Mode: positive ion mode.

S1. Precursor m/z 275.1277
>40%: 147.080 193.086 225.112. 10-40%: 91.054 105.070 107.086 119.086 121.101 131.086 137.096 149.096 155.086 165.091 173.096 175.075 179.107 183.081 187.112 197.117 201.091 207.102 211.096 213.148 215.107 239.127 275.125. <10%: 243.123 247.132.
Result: Ion formula C16H19O4+; adduct and structure open. (p = 1.00). Retention 6.8 min.
Peak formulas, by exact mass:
- 275.125 C16H19O4+ precursor
- 247.132 C15H19O3+ (CO lost)
- 225.112 C12H17O4+ (C4H2 lost)
- 215.107 C14H15O2+ (C2H4O2 lost)
- 211.096 C11H15O4+ (C5H4 lost)
- 207.102 C12H15O3+ (C4H4O lost)
- 201.091 C13H13O2+ (C3H6O2 lost)
- 193.086 C11H13O3+ (C5H6O lost)
- 187.112 C13H15O+ (C3H4O3 lost)
- 183.081 C13H11O+ (C3H8O3 lost)
- 179.107 C11H15O2+ (C5H4O2 lost)
- 175.075 C11H11O2+ (C5H8O2 lost)
- 173.096 C12H13O+ (C4H6O3 lost)
- 165.091 C10H13O2+ (C6H6O2 lost)
- 155.086 C12H11+ (C4H8O4 lost)
- 149.096 C10H13O+ (C6H6O3 lost)
- 147.080 C10H11O+ (C6H8O3 lost)
- 137.096 C9H13O+ (C7H6O3 lost)
- 131.086 C10H11+ (C6H8O4 lost)
- 121.101 C9H13+ (C7H6O4 lost)
- 119.086 C9H11+ (C7H8O4 lost)
- 107.086 C8H11+ (C8H8O4 lost)
- 105.070 C8H9+ (C8H10O4 lost)
- 91.054 C7H7+ (C9H12O4 lost)

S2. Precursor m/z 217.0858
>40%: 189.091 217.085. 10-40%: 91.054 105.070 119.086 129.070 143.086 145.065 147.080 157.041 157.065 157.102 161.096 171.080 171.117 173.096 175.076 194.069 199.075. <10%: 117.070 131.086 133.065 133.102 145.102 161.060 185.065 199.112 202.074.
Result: Ion formula C13H13O3+; adduct and structure open. (p = 1.00). Retention 6.8 min.
Peak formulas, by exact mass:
- 217.085 C13H13O3+ precursor
- 199.075 C13H11O2+ (H2O lost)
- 189.091 C12H13O2+ (CO lost)
- 175.076 C11H11O2+ (C2H2O lost)
- 173.096 C12H13O+ (CO2 lost)
- 171.080 C12H11O+ (CH2O2 lost)
- 161.096 C11H13O+ (C2O2 lost)
- 161.060 C10H9O2+ (C3H4O lost)
- 157.065 C11H9O+ (C2H4O2 lost)
- 147.080 C10H11O+ (C3H2O2 lost)
- 145.102 C11H13+ (C2O3 lost)
- 145.065 C10H9O+ (C3H4O2 lost)
- 143.086 C11H11+ (C2H2O3 lost)
- 133.102 C10H13+ (C3O3 lost)
- 133.065 C9H9O+ (C4H4O2 lost)
- 131.086 C10H11+ (C3H2O3 lost)
- 129.070 C10H9+ (C3H4O3 lost)
- 119.086 C9H11+ (C4H2O3 lost)
- 117.070 C9H9+ (C4H4O3 lost)
- 105.070 C8H9+ (C5H4O3 lost)
- 91.054 C7H7+ (C6H6O3 lost)

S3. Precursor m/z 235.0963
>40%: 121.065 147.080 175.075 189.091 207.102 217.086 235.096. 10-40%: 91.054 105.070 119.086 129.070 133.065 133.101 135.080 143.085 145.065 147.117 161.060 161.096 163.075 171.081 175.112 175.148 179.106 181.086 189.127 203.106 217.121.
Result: Level 3: related to the [M+H]+ ion of a known compound, CC(C(=O)O)=C1CCC2(C)CCC(=O)C(C)C2C1=O, with -C2H6 (-30.0470 Da). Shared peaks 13, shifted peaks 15. Formula C13H14O4, [M+H]+. The link is tentative. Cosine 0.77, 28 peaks. Retention 6.9 min.
Peak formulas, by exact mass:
- 235.096 C13H15O4+ precursor
- 217.086 C13H13O3+ (H2O lost)
- 207.102 C12H15O3+ (CO lost)
- 189.091 C12H13O2+ (CH2O2 lost)
- 175.075 C11H11O2+ (C2H4O2 lost)
- 171.081 C12H11O+ (CH2O2 + H2O lost)
- 161.096 C11H13O+ (C2H2O3 lost)
- 161.060 C10H9O2+ (C3H6O2 lost)
- 147.117 C11H15+ (C2O4 lost)
- 147.080 C10H11O+ (C3H4O3 lost)
- 145.065 C10H9O+ (C3H6O3 lost)
- 143.085 C11H11+ (C2H4O4 lost)
- 135.080 C9H11O+ (C4H4O3 lost)
- 133.101 C10H13+ (C3H2O4 lost)
- 133.065 C9H9O+ (C4H6O3 lost)
- 129.070 C10H9+ (C3H6O4 lost)
- 121.065 C8H9O+ (C5H6O3 lost)
- 119.086 C9H11+ (C4H4O4 lost)
- 105.070 C8H9+ (C5H6O4 lost)
- 91.054 C7H7+ (C6H8O4 lost)

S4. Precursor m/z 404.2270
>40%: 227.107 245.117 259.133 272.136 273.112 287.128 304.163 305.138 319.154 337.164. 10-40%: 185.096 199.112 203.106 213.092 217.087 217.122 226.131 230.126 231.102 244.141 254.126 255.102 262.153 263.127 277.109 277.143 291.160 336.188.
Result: C19H34NO8+; most likely C19H30O8 as [M+NH4]+. No structure assigned. (p = 0.93). Retention 6.9 min.
Peak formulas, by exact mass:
- 337.164 C18H25O6+ (CH9NO2 lost)
- 319.154 C18H23O5+ (CH11NO3 lost)
- 305.138 C17H21O5+ (C2H13NO3 lost)
- 291.160 C17H23O4+ (C2H11NO4 lost)
- 287.128 C17H19O4+ (C2H15NO4 lost)
- 277.143 C16H21O4+ (C3H13NO4 lost)
- 273.112 C16H17O4+ (C3H17NO4 lost)
- 259.133 C16H19O3+ (C3H15NO5 lost)
- 217.122 C14H17O2+ (C5H17NO6 lost)
- 217.087 C13H13O3+ (C6H21NO5 lost)
- 213.092 C14H13O2+ (C5H21NO6 lost)
- 203.106 C13H15O2+
- 199.112 C14H15O+
- 185.096 C13H13O+

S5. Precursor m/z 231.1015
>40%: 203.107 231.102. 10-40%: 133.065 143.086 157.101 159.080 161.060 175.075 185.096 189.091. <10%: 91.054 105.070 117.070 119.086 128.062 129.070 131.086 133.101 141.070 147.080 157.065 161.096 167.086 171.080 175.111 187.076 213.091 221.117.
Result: Ion formula C14H15O3+; adduct and structure open. (p = 1.00). Retention 7.1 min.
Peak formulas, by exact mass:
- 231.102 C14H15O3+ precursor
- 213.091 C14H13O2+ (H2O lost)
- 203.107 C13H15O2+ (CO lost)
- 189.091 C12H13O2+ (C2H2O lost)
- 185.096 C13H13O+ (CH2O2 lost)
- 175.111 C12H15O+ (C2O2 lost)
- 175.075 C11H11O2+ (C3H4O lost)
- 171.080 C12H11O+ (C2H4O2 lost)
- 161.096 C11H13O+ (C3H2O2 lost)
- 161.060 C10H9O2+ (C4H6O lost)
- 159.080 C11H11O+ (C3H4O2 lost)
- 157.101 C12H13+ (C2H2O3 lost)
- 157.065 C11H9O+ (C3H6O2 lost)
- 147.080 C10H11O+ (C4H4O2 lost)
- 143.086 C11H11+ (C3H4O3 lost)
- 133.065 C9H9O+ (C5H6O2 lost)
- 131.086 C10H11+ (C4H4O3 lost)
- 129.070 C10H9+ (C4H6O3 lost)
- 105.070 C8H9+ (C6H6O3 lost)
- 91.054 C7H7+ (C7H8O3 lost)

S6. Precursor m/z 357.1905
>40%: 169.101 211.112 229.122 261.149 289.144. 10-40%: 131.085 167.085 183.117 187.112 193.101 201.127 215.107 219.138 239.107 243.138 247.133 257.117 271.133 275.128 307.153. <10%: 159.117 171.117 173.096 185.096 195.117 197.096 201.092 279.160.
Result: C18H29O7+; most likely C18H28O7 as [M+H]+. No structure assigned. (p = 0.99). Retention 7.1 min.
Peak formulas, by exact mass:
- 307.153 C17H23O5+ (CH6O2 lost)
- 289.144 C17H21O4+ (CH8O3 lost)
- 279.160 C16H23O4+ (C2H6O3 lost)
- 275.128 C16H19O4+ (C2H10O3 lost)
- 271.133 C17H19O3+ (CH10O4 lost)
- 261.149 C16H21O3+ (C2H8O4 lost)
- 257.117 C16H17O3+ (C2H12O4 lost)
- 247.133 C15H19O3+ (C3H10O4 lost)
- 243.138 C16H19O2+ (C2H10O5 lost)
- 239.107 C16H15O2+ (C2H14O5 lost)
- 229.122 C15H17O2+ (C3H12O5 lost)
- 219.138 C14H19O2+ (C4H10O5 lost)
- 211.112 C15H15O+ (C3H14O6 lost)
- 195.117 C15H15+ (C3H14O7 lost)
- 193.101 C15H13+ (C3H16O7 lost)
- 187.112 C13H15O+ (C5H14O6 lost)
- 185.096 C13H13O+ (C5H16O6 lost)
- 183.117 C14H15+ (C4H14O7 lost)
- 173.096 C12H13O+ (C6H16O6 lost)
- 171.117 C13H15+ (C5H14O7 lost)
- 169.101 C13H13+ (C5H16O7 lost)
- 167.085 C13H11+ (C5H18O7 lost)
- 159.117 C12H15+ (C6H14O7 lost)
- 131.085 C10H11+

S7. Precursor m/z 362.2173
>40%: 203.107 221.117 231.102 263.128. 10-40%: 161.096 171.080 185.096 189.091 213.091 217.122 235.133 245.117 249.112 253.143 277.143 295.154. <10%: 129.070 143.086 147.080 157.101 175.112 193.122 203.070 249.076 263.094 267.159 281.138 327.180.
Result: C17H32NO7+; most likely C17H28O7 as [M+NH4]+. No structure assigned. (p = 0.97). Retention 7.2 min.
Peak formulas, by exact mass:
- 327.180 C17H27O6+ (H2O + NH3 lost)
- 295.154 C16H23O5+ (CH9NO2 lost)
- 281.138 C15H21O5+ (C2H11NO2 lost)
- 277.143 C16H21O4+ (CH11NO3 lost)
- 267.159 C15H23O4+ (C2H9NO3 lost)
- 263.128 C15H19O4+ (C2H13NO3 lost)
- 253.143 C14H21O4+ (C3H11NO3 lost)
- 249.112 C14H17O4+ (C3H15NO3 lost)
- 245.117 C15H17O3+ (C2H15NO4 lost)
- 235.133 C14H19O3+ (C3H13NO4 lost)
- 231.102 C14H15O3+ (C3H17NO4 lost)
- 217.122 C14H17O2+ (C3H15NO5 lost)
- 193.122 C12H17O2+ (C5H15NO5 lost)
- 189.091 C12H13O2+ (C5H19NO5 lost)
- 185.096 C13H13O+ (C4H19NO6 lost)
- 175.112 C12H15O+ (C5H17NO6 lost)
- 171.080 C12H11O+ (C5H21NO6 lost)
- 161.096 C11H13O+
- 157.101 C12H13+
- 147.080 C10H11O+
- 143.086 C11H11+

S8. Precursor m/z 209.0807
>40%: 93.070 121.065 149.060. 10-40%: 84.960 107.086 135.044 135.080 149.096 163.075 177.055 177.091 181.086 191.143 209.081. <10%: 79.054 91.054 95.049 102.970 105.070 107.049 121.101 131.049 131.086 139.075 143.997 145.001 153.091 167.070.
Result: Ion formula C11H13O4+; adduct and structure open. (p = 1.00). Retention 7.5 min.
Peak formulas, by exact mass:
- 209.081 C11H13O4+ precursor
- 181.086 C10H13O3+ (CO lost)
- 177.055 C10H9O3+ (CH4O lost)
- 167.070 C9H11O3+ (C2H2O lost)
- 163.075 C10H11O2+ (CH2O2 lost)
- 153.091 C9H13O2+ (C2O2 lost)
- 149.060 C9H9O2+ (C2H4O2 lost)
- 139.075 C8H11O2+ (C3H2O2 lost)
- 135.080 C9H11O+ (C2H2O3 lost)
- 135.044 C8H7O2+ (C3H6O2 lost)
- 131.086 C10H11+ (CH2O4 lost)
- 131.049 C9H7O+ (C2H6O3 lost)
- 121.101 C9H13+ (C2O4 lost)
- 121.065 C8H9O+ (C3H4O3 lost)
- 107.086 C8H11+ (C3H2O4 lost)
- 107.049 C7H7O+ (C4H6O3 lost)
- 105.070 C8H9+ (C3H4O4 lost)
- 95.049 C6H7O+ (C5H6O3 lost)
- 93.070 C7H9+ (C4H4O4 lost)
- 91.054 C7H7+ (C4H6O4 lost)
- 79.054 C6H7+ (C5H6O4 lost)

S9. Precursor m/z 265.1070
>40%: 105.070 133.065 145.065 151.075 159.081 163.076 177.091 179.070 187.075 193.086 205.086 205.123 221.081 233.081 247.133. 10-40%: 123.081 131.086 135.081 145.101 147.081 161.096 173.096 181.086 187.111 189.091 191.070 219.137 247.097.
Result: Ion formula C14H17O5+; adduct and structure open. (p = 1.00). Retention 7.6 min.
Peak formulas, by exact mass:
- 247.097 C14H15O4+ (H2O lost)
- 233.081 C13H13O4+ (CH4O lost)
- 221.081 C12H13O4+ (C2H4O lost)
- 205.086 C12H13O3+ (C2H4O2 lost)
- 193.086 C11H13O3+ (C3H4O2 lost)
- 191.070 C11H11O3+ (C3H6O2 lost)
- 189.091 C12H13O2+ (C2H4O3 lost)
- 187.111 C13H15O+ (CH2O4 lost)
- 187.075 C12H11O2+ (C2H6O3 lost)
- 181.086 C10H13O3+ (C4H4O2 lost)
- 179.070 C10H11O3+ (C4H6O2 lost)
- 177.091 C11H13O2+ (C3H4O3 lost)
- 173.096 C12H13O+ (C2H4O4 lost)
- 163.076 C10H11O2+ (C4H6O3 lost)
- 161.096 C11H13O+ (C3H4O4 lost)
- 159.081 C11H11O+ (C3H6O4 lost)
- 151.075 C9H11O2+ (C5H6O3 lost)
- 147.081 C10H11O+ (C4H6O4 lost)
- 145.101 C11H13+ (C3H4O5 lost)
- 145.065 C10H9O+ (C4H8O4 lost)
- 135.081 C9H11O+ (C5H6O4 lost)
- 133.065 C9H9O+ (C5H8O4 lost)
- 131.086 C10H11+ (C4H6O5 lost)
- 123.081 C8H11O+ (C6H6O4 lost)
- 105.070 C8H9+ (C6H8O5 lost)

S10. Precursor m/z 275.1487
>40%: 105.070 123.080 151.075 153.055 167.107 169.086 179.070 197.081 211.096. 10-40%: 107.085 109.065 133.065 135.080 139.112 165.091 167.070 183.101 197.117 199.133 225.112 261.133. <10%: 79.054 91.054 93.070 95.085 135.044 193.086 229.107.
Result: C13H23O6+; most likely C13H22O6 as [M+H]+. No structure assigned. (p = 0.98). Retention 7.7 min.
Peak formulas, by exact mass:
- 261.133 C12H21O6+ (CH2 lost)
- 229.107 C11H17O5+ (C2H6O lost)
- 225.112 C12H17O4+ (CH6O2 lost)
- 211.096 C11H15O4+ (C2H8O2 lost)
- 199.133 C11H19O3+ (C2H4O3 lost)
- 197.117 C11H17O3+ (C2H6O3 lost)
- 197.081 C10H13O4+ (C3H10O2 lost)
- 193.086 C11H13O3+ (C2H10O3 lost)
- 183.101 C10H15O3+ (C3H8O3 lost)
- 179.070 C10H11O3+ (C3H12O3 lost)
- 169.086 C9H13O3+ (C4H10O3 lost)
- 167.107 C10H15O2+ (C3H8O4 lost)
- 165.091 C10H13O2+ (C3H10O4 lost)
- 151.075 C9H11O2+ (C4H12O4 lost)
- 139.112 C9H15O+ (C4H8O5 lost)
- 135.080 C9H11O+ (C4H12O5 lost)
- 135.044 C8H7O2+ (C5H16O4 lost)
- 133.065 C9H9O+ (C4H14O5 lost)
- 123.080 C8H11O+ (C5H12O5 lost)
- 109.065 C7H9O+ (C6H14O5 lost)
- 107.085 C8H11+ (C5H12O6 lost)
- 105.070 C8H9+ (C5H14O6 lost)
- 95.085 C7H11+ (C6H12O6 lost)
- 93.070 C7H9+ (C6H14O6 lost)
- 91.054 C7H7+ (C6H16O6 lost)
- 79.054 C6H7+ (C7H16O6 lost)

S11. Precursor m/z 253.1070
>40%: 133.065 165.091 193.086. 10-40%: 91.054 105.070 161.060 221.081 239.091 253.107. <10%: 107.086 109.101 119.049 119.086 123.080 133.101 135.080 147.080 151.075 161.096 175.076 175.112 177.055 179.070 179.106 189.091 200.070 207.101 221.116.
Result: Level 3: related to the [M+H]+ ion of Papyracillic acid A, C=C1C(C)C(C)(O)OC12OC(=O)C=C2OC, with +C2H2 (+26.0157 Da). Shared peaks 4, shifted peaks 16. That gives C13H16O5 ([M+H]+). The link is tentative. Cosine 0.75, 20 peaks. Retention 7.8 min.
Peak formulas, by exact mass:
- 253.107 C13H17O5+ precursor
- 207.101 C12H15O3+ (CH2O2 lost)
- 193.086 C11H13O3+ (C2H4O2 lost)
- 189.091 C12H13O2+ (CH2O2 + H2O lost)
- 179.070 C10H11O3+ (C3H6O2 lost)
- 177.055 C10H9O3+ (C3H8O2 lost)
- 175.076 C11H11O2+ (C2H6O3 lost)
- 165.091 C10H13O2+ (C3H4O3 lost)
- 161.060 C10H9O2+ (C3H8O3 lost)
- 151.075 C9H11O2+ (C4H6O3 lost)
- 147.080 C10H11O+ (C3H6O4 lost)
- 135.080 C9H11O+ (C4H6O4 lost)
- 133.065 C9H9O+ (C4H8O4 lost)
- 123.080 C8H11O+ (C5H6O4 lost)
- 119.086 C9H11+ (C4H6O5 lost)
- 119.049 C8H7O+ (C5H10O4 lost)
- 107.086 C8H11+ (C5H6O5 lost)
- 105.070 C8H9+ (C5H8O5 lost)
- 91.054 C7H7+ (C6H10O5 lost)

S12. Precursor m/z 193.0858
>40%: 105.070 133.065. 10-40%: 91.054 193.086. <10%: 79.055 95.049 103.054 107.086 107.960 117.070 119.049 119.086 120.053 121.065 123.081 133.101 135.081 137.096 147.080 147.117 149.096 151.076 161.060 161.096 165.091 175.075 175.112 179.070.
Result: Ion formula C11H13O3+; adduct and structure open. (p = 1.00) May be an in-source fragment of S11. Retention 7.8 min.
Peak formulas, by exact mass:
- 193.086 C11H13O3+ precursor
- 179.070 C10H11O3+ (CH2 lost)
- 165.091 C10H13O2+ (CO lost)
- 161.060 C10H9O2+ (CH4O lost)
- 133.065 C9H9O+ (C2H4O2 lost)
- 123.081 C8H11O+ (C3H2O2 lost)
- 119.086 C9H11+ (C2H2O3 lost)
- 119.049 C8H7O+ (C3H6O2 lost)
- 105.070 C8H9+ (C3H4O3 lost)
- 91.054 C7H7+ (C4H6O3 lost)

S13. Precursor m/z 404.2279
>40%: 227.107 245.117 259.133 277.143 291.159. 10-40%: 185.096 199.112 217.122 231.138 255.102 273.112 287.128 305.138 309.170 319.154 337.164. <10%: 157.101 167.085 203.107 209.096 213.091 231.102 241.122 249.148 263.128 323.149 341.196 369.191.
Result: C19H34NO8+; most likely C19H30O8 as [M+NH4]+. No structure assigned. (p = 0.99). Retention 8.0 min.
Peak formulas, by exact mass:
- 369.191 C19H29O7+ (H2O + NH3 lost)
- 341.196 C18H29O6+ (CH5NO2 lost)
- 337.164 C18H25O6+ (CH9NO2 lost)
- 323.149 C17H23O6+ (C2H11NO2 lost)
- 319.154 C18H23O5+ (CH11NO3 lost)
- 309.170 C17H25O5+ (C2H9NO3 lost)
- 305.138 C17H21O5+ (C2H13NO3 lost)
- 291.159 C17H23O4+ (C2H11NO4 lost)
- 287.128 C17H19O4+ (C2H15NO4 lost)
- 277.143 C16H21O4+ (C3H13NO4 lost)
- 273.112 C16H17O4+ (C3H17NO4 lost)
- 259.133 C16H19O3+ (C3H15NO5 lost)
- 217.122 C14H17O2+ (C5H17NO6 lost)
- 213.091 C14H13O2+ (C5H21NO6 lost)
- 209.096 C15H13O+ (C4H21NO7 lost)
- 203.107 C13H15O2+
- 199.112 C14H15O+
- 185.096 C13H13O+
- 167.085 C13H11+
- 157.101 C12H13+

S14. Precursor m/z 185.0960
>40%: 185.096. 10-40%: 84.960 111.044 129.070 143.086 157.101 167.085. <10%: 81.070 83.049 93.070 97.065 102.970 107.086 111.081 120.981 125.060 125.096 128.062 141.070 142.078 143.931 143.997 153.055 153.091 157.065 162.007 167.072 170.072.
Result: Ion formula C13H13O+; adduct and structure open. (p = 0.95). Retention 8.1 min.
Peak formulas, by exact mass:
- 185.096 C13H13O+ precursor
- 170.072 C12H10O+•
- 167.085 C13H11+ (H2O lost)
- 157.101 C12H13+ (CO lost)
- 157.065 C11H9O+ (C2H4 lost)
- 143.086 C11H11+ (C2H2O lost)
- 142.078 C11H10+•
- 141.070 C11H9+ (C2H4O lost)
- 129.070 C10H9+ (C3H4O lost)
- 128.062 C10H8+•
- 97.065 C6H9O+ (C7H4 lost)
- 93.070 C7H9+ (C6H4O lost)
- 83.049 C5H7O+ (C8H6 lost)
- 81.070 C6H9+ (C7H4O lost)

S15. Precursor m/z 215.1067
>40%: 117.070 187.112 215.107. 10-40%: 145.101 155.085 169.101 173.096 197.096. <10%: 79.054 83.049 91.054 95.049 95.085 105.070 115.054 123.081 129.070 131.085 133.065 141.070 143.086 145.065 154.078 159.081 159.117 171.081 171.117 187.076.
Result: Ion formula C14H15O2+; adduct and structure open. (p = 1.00). Retention 8.2 min.
Peak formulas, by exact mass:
- 215.107 C14H15O2+ precursor
- 197.096 C14H13O+ (H2O lost)
- 187.112 C13H15O+ (CO lost)
- 187.076 C12H11O2+ (C2H4 lost)
- 173.096 C12H13O+ (C2H2O lost)
- 171.117 C13H15+ (CO2 lost)
- 171.081 C12H11O+ (C2H4O lost)
- 169.101 C13H13+ (CH2O2 lost)
- 159.117 C12H15+ (C2O2 lost)
- 159.081 C11H11O+ (C3H4O lost)
- 155.085 C12H11+ (C2H4O2 lost)
- 145.101 C11H13+ (C3H2O2 lost)
- 145.065 C10H9O+ (C4H6O lost)
- 143.086 C11H11+ (C3H4O2 lost)
- 141.070 C11H9+ (C3H6O2 lost)
- 133.065 C9H9O+ (C5H6O lost)
- 131.085 C10H11+ (C4H4O2 lost)
- 129.070 C10H9+ (C4H6O2 lost)
- 123.081 C8H11O+ (C6H4O lost)
- 117.070 C9H9+ (C5H6O2 lost)
- 115.054 C9H7+ (C5H8O2 lost)
- 105.070 C8H9+ (C6H6O2 lost)
- 95.085 C7H11+ (C7H4O2 lost)
- 95.049 C6H7O+ (C8H8O lost)
- 91.054 C7H7+ (C7H8O2 lost)
- 83.049 C5H7O+ (C9H8O lost)
- 79.054 C6H7+ (C8H8O2 lost)

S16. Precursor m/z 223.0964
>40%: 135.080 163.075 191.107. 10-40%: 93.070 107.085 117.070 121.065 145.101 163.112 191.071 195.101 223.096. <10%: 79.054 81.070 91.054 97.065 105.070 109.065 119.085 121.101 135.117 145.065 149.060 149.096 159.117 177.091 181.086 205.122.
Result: Level 3: related to the [M+H]+ ion of 2-Methyl-3-methoxy-4-phenylbutyric acid, COC(Cc1ccccc1)C(C)C(=O)O, with +O -H2 (+13.9793 Da). 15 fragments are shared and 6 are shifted. Ion C12H15O4+, neutral C12H14O4. The formula is firmer than the structure. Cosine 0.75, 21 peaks. Retention 8.2 min.
Peak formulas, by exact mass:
- 223.096 C12H15O4+ precursor
- 195.101 C11H15O3+ (CO lost)
- 181.086 C10H13O3+ (C2H2O lost)
- 177.091 C11H13O2+ (CH2O2 lost)
- 163.075 C10H11O2+ (C2H4O2 lost)
- 149.096 C10H13O+ (C2H2O3 lost)
- 149.060 C9H9O2+ (C3H6O2 lost)
- 145.101 C11H13+ (CH2O4 lost)
- 145.065 C10H9O+ (C2H6O3 lost)
- 135.117 C10H15+ (C2O4 lost)
- 135.080 C9H11O+ (C3H4O3 lost)
- 121.101 C9H13+ (C3H2O4 lost)
- 121.065 C8H9O+ (C4H6O3 lost)
- 119.085 C9H11+ (C3H4O4 lost)
- 117.070 C9H9+ (C3H6O4 lost)
- 107.085 C8H11+ (C4H4O4 lost)
- 105.070 C8H9+ (C4H6O4 lost)
- 93.070 C7H9+ (C5H6O4 lost)
- 91.054 C7H7+ (C5H8O4 lost)
- 81.070 C6H9+ (C6H6O4 lost)
- 79.054 C6H7+ (C6H8O4 lost)

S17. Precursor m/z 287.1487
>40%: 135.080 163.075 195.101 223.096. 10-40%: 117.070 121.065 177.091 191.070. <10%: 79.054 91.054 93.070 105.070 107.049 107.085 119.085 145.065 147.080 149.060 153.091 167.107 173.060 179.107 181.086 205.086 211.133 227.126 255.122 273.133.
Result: C14H23O6+; most likely C14H22O6 as [M+H]+. No structure assigned. (p = 0.99). Retention 8.2 min.
Peak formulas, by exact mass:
- 223.096 C12H15O4+ (C2H8O2 lost)
- 211.133 C12H19O3+ (C2H4O3 lost)
- 195.101 C11H15O3+ (C3H8O3 lost)
- 191.070 C11H11O3+ (C3H12O3 lost)
- 181.086 C10H13O3+ (C4H10O3 lost)
- 177.091 C11H13O2+ (C3H10O4 lost)
- 173.060 C11H9O2+ (C3H14O4 lost)
- 153.091 C9H13O2+ (C5H10O4 lost)
- 149.060 C9H9O2+ (C5H14O4 lost)
- 147.080 C10H11O+ (C4H12O5 lost)
- 145.065 C10H9O+ (C4H14O5 lost)
- 135.080 C9H11O+ (C5H12O5 lost)
- 121.065 C8H9O+ (C6H14O5 lost)
- 117.070 C9H9+ (C5H14O6 lost)
- 107.085 C8H11+ (C6H12O6 lost)
- 93.070 C7H9+ (C7H14O6 lost)

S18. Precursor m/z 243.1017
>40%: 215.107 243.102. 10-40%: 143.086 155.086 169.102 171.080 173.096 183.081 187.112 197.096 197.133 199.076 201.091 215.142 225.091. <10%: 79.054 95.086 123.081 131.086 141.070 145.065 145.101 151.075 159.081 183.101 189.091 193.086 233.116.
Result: Ion formula C15H15O3+; adduct and structure open. (p = 1.00). Retention 8.3 min.
Peak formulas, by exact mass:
- 243.102 C15H15O3+ precursor
- 225.091 C15H13O2+ (H2O lost)
- 215.107 C14H15O2+ (CO lost)
- 201.091 C13H13O2+ (C2H2O lost)
- 199.076 C13H11O2+ (C2H4O lost)
- 197.096 C14H13O+ (CH2O2 lost)
- 193.086 C11H13O3+ (C4H2 lost)
- 189.091 C12H13O2+ (C3H2O lost)
- 187.112 C13H15O+ (C2O2 lost)
- 183.081 C13H11O+ (C2H4O2 lost)
- 173.096 C12H13O+ (C3H2O2 lost)
- 171.080 C12H11O+ (C3H4O2 lost)
- 169.102 C13H13+ (C2H2O3 lost)
- 159.081 C11H11O+ (C4H4O2 lost)
- 155.086 C12H11+ (C3H4O3 lost)
- 151.075 C9H11O2+ (C6H4O lost)
- 145.101 C11H13+ (C4H2O3 lost)
- 145.065 C10H9O+ (C5H6O2 lost)
- 143.086 C11H11+ (C4H4O3 lost)
- 141.070 C11H9+ (C4H6O3 lost)
- 131.086 C10H11+ (C5H4O3 lost)
- 123.081 C8H11O+ (C7H4O2 lost)
- 95.086 C7H11+ (C8H4O3 lost)
- 79.054 C6H7+ (C9H8O3 lost)

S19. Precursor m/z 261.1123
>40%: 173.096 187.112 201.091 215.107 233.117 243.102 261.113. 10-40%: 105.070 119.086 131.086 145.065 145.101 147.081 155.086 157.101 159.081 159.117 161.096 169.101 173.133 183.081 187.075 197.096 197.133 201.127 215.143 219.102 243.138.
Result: Ion formula C15H17O4+; adduct and structure open. (p = 1.00). Retention 8.4 min.
Peak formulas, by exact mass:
- 261.113 C15H17O4+ precursor
- 243.102 C15H15O3+ (H2O lost)
- 233.117 C14H17O3+ (CO lost)
- 219.102 C13H15O3+ (C2H2O lost)
- 215.107 C14H15O2+ (CH2O2 lost)
- 201.091 C13H13O2+ (C2H4O2 lost)
- 197.096 C14H13O+ (CH2O2 + H2O lost)
- 187.112 C13H15O+ (C2H2O3 lost)
- 187.075 C12H11O2+ (C3H6O2 lost)
- 183.081 C13H11O+ (C2H6O3 lost)
- 173.133 C13H17+ (C2O4 lost)
- 173.096 C12H13O+ (C3H4O3 lost)
- 169.101 C13H13+ (C2H4O4 lost)
- 161.096 C11H13O+ (C4H4O3 lost)
- 159.117 C12H15+ (C3H2O4 lost)
- 159.081 C11H11O+ (C4H6O3 lost)
- 157.101 C12H13+ (C3H4O4 lost)
- 155.086 C12H11+ (C3H6O4 lost)
- 147.081 C10H11O+ (C5H6O3 lost)
- 145.101 C11H13+ (C4H4O4 lost)
- 145.065 C10H9O+ (C5H8O3 lost)
- 131.086 C10H11+ (C5H6O4 lost)
- 119.086 C9H11+ (C6H6O4 lost)
- 105.070 C8H9+ (C7H8O4 lost)

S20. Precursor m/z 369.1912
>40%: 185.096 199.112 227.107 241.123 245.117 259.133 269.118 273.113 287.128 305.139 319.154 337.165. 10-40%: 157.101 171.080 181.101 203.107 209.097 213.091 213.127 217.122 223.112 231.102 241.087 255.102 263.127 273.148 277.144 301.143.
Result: C19H29O7+; most likely C19H28O7 as [M+H]+. No structure assigned. (p = 0.95). Retention 8.4 min.
Peak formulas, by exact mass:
- 337.165 C18H25O6+ (CH4O lost)
- 319.154 C18H23O5+ (CH6O2 lost)
- 305.139 C17H21O5+ (C2H8O2 lost)
- 301.143 C18H21O4+ (CH8O3 lost)
- 287.128 C17H19O4+ (C2H10O3 lost)
- 277.144 C16H21O4+ (C3H8O3 lost)
- 273.148 C17H21O3+ (C2H8O4 lost)
- 273.113 C16H17O4+ (C3H12O3 lost)
- 269.118 C17H17O3+ (C2H12O4 lost)
- 263.127 C15H19O4+ (C4H10O3 lost)
- 259.133 C16H19O3+ (C3H10O4 lost)
- 255.102 C16H15O3+ (C3H14O4 lost)
- 241.123 C16H17O2+ (C3H12O5 lost)
- 223.112 C16H15O+ (C3H14O6 lost)
- 217.122 C14H17O2+ (C5H12O5 lost)
- 203.107 C13H15O2+ (C6H14O5 lost)
- 199.112 C14H15O+ (C5H14O6 lost)
- 185.096 C13H13O+ (C6H16O6 lost)
- 181.101 C14H13+ (C5H16O7 lost)
- 171.080 C12H11O+ (C7H18O6 lost)
- 157.101 C12H13+

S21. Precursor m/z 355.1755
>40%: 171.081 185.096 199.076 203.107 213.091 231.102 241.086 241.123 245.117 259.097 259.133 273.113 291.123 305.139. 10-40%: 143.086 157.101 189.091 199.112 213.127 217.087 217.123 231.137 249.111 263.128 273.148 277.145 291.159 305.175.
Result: C18H27O7+; most likely C18H26O7 as [M+H]+. No structure assigned. (p = 0.93). Retention 8.5 min.
Peak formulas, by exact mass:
- 305.139 C17H21O5+ (CH6O2 lost)
- 291.159 C17H23O4+ (CH2O2 + H2O lost)
- 291.123 C16H19O5+ (C2H8O2 lost)
- 277.145 C16H21O4+ (C2H6O3 lost)
- 273.148 C17H21O3+ (CH6O4 lost)
- 273.113 C16H17O4+ (C2H10O3 lost)
- 263.128 C15H19O4+ (C3H8O3 lost)
- 259.133 C16H19O3+ (C2H8O4 lost)
- 259.097 C15H15O4+ (C3H12O3 lost)
- 249.111 C14H17O4+ (C4H10O3 lost)
- 245.117 C15H17O3+ (C3H10O4 lost)
- 241.123 C16H17O2+ (C2H10O5 lost)
- 241.086 C15H13O3+ (C3H14O4 lost)
- 217.123 C14H17O2+ (C4H10O5 lost)
- 213.127 C15H17O+ (C3H10O6 lost)
- 203.107 C13H15O2+ (C5H12O5 lost)
- 189.091 C12H13O2+ (C6H14O5 lost)
- 185.096 C13H13O+ (C5H14O6 lost)
- 171.081 C12H11O+ (C6H16O6 lost)
- 157.101 C12H13+ (C6H14O7 lost)
- 143.086 C11H11+

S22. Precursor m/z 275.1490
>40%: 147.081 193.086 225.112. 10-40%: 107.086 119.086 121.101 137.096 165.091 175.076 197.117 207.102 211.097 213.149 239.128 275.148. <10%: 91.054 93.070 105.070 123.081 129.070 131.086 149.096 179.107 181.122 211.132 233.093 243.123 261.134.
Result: Ion formula C13H23O6+; adduct and structure open. (p = 1.00). Retention 8.6 min.
Peak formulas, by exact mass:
- 275.148 C13H23O6+ precursor
- 243.123 C12H19O5+ (CH4O lost)
- 239.128 C13H19O4+ (2 H2O lost)
- 225.112 C12H17O4+ (CH6O2 lost)
- 213.149 C12H21O3+ (CH2O3 lost)
- 211.097 C11H15O4+ (C2H8O2 lost)
- 207.102 C12H15O3+ (CH8O3 lost)
- 197.117 C11H17O3+ (C2H6O3 lost)
- 193.086 C11H13O3+ (C2H10O3 lost)
- 181.122 C11H17O2+ (C2H6O4 lost)
- 179.107 C11H15O2+ (C2H8O4 lost)
- 175.076 C11H11O2+ (C2H12O4 lost)
- 165.091 C10H13O2+ (C3H10O4 lost)
- 149.096 C10H13O+ (C3H10O5 lost)
- 147.081 C10H11O+ (C3H12O5 lost)
- 137.096 C9H13O+ (C4H10O5 lost)
- 131.086 C10H11+ (C3H12O6 lost)
- 129.070 C10H9+ (C3H14O6 lost)
- 123.081 C8H11O+ (C5H12O5 lost)
- 121.101 C9H13+ (C4H10O6 lost)
- 119.086 C9H11+ (C4H12O6 lost)
- 107.086 C8H11+ (C5H12O6 lost)
- 105.070 C8H9+ (C5H14O6 lost)
- 93.070 C7H9+ (C6H14O6 lost)
- 91.054 C7H7+ (C6H16O6 lost)

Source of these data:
Source given for the study: environmental samples
Mass spectrometer: Q Exactive
Extract: solid phase extraction (PPL), methanol
Method: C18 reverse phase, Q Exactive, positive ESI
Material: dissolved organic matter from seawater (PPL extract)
Study: Lab ETNP 2017 and 2018
Keywords: DOM, marine metabolomes
